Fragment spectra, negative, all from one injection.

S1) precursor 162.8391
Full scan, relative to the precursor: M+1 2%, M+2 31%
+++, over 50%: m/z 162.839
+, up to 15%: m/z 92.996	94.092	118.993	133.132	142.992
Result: Not annotated. Retention time: 6.5 min. CE 57.

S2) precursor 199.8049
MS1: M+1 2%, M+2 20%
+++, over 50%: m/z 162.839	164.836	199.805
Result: Unknown. Retention time: 6.6 min. CE 57.

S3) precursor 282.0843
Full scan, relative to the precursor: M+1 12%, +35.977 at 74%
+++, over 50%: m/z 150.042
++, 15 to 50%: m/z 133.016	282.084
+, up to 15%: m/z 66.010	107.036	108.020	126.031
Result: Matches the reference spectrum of Guanosine. Formula C10H13N5O5, ion [M-H]-, structure OC1C(CO)OC(n2cnc3c(=O)[nH]c(N)nc32)C1O. Class: Purine nucleosides. Retention time: 7.2 min. CE 57.
Annotated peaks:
107.036 C4H3N4-
108.020 C4H2N3O-
126.031 C4H4N3O2-
150.042 C5H4N5O- from *n1cnc2c(=O)[nH]c(N)nc21
282.084 precursor

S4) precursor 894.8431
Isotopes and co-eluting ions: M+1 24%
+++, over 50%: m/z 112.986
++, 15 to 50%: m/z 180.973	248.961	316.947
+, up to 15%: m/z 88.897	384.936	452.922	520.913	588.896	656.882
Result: Unassigned. Retention time: 7.5 min. CE 57.

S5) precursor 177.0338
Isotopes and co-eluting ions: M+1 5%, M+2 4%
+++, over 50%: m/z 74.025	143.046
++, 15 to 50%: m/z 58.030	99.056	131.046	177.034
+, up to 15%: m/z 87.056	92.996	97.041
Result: Putatively Cys-gly (C5H10N2O3S, [M-H]-): O=C(NCC(=O)O)C(N)CS. Belongs to Carboxylic acids and derivatives. Retention time: 8.3 min. CE 57.
Annotated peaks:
58.030 C2H4NO-
74.025 C2H4NO2- glycinate
99.056 C4H7N2O-
131.046 C4H7N2O3-
143.046 C5H7N2O3-
177.034 precursor

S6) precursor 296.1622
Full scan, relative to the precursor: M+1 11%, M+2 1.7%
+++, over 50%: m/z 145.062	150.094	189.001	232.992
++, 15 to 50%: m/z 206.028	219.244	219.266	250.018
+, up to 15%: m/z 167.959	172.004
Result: No annotation. Retention time: 8.6 min. CE 57.

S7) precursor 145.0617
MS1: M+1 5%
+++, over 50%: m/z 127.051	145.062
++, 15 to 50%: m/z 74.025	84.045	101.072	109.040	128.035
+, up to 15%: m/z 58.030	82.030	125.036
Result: Neutral formula C5H10N2O3 ([M-H]-); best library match Glutamine, SMILES N=C(O)CCC(N)C(=O)O. The isomer Ala-gly (CC(N)C(=O)NCC(=O)O) fits about as well. Belongs to Organic acids and derivatives / Carboxylic acids and derivatives. May be an in-source fragment of S6. Retention time: 8.6 min. CE 57.
Annotated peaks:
58.030 C2H4NO-
74.025 C2H4NO2-
84.045 C4H6NO-
101.072 C4H9N2O-
109.040 C5H5N2O-
127.051 C5H7N2O2-
128.035 C5H6NO3-
145.062 precursor

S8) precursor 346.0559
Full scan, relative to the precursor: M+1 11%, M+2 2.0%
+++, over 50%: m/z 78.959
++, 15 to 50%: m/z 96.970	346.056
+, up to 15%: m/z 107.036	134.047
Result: Level 2: adenosine 5'-monophosphate | C10H14N5O7P | [M-H]- | Nc1ncnc2c1ncn2C1OC(COP(=O)(O)O)C(O)C1O The spectrum does not separate it from 3'-AMP (Nc1ncnc2c1ncn2C1OC(CO)C(OP(=O)(O)O)C1O). Class: Purine nucleotides. Retention time: 9.0 min. CE 57.
Annotated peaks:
78.959 O3P-
96.970 H2O4P-
107.036 C4H3N4-
134.047 C5H4N5-
346.056 precursor

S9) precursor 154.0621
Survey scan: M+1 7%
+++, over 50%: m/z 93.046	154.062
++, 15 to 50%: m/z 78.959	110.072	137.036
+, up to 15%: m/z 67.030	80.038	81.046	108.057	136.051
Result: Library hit: histidine; C6H9N3O2; [M-H]-; NC(Cc1cnc[nH]1)C(=O)O. Belongs to Organic acids and derivatives > Carboxylic acids and derivatives. Retention time: 9.5 min. CE 57.
Annotated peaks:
67.030 C3H3N2-
80.038 C4H4N2-•
81.046 C4H5N2- from *Cc1cnc[nH]1
93.046 C5H5N2-
108.057 C5H6N3-
110.072 C5H8N3-
136.051 C6H6N3O-
137.036 C6H5N2O2-
154.062 precursor

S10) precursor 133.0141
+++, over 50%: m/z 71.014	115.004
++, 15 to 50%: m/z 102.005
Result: Ion formula C4H5O5-; adduct and structure open. Confidence 1.00. Retention time: 9.5 min. CE 57.
Annotated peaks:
71.014 C3H3O2-
115.004 C4H3O4-

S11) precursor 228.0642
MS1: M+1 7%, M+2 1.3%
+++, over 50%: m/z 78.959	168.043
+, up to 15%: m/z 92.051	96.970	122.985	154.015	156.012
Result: Ion formula C6H15NO6P-; adduct and structure open. Confidence 1.00. Retention time: 9.5 min. CE 57.
Annotated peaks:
78.959 O3P-
122.985 C2H4O4P-
168.043 C4H11NO4P-

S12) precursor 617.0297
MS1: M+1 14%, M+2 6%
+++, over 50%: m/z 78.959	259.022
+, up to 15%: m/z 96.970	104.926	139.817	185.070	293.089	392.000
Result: Unassigned. Retention time: 9.7 min. CE 57.

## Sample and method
Source: Homo sapiens; Rickettsia parkeri
Mass spectrometer: Thermo Q Exactive HF hybrid Orbitrap
Study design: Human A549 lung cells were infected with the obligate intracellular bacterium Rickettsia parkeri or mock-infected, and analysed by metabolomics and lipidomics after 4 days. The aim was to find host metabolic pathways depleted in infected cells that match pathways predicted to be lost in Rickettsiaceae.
Sample metadata: time: 4 days; strain: A549; treatment: Rickettsia parkeri infection; material: A549 cells; genotype: Rickettsia parkeri & human
Title: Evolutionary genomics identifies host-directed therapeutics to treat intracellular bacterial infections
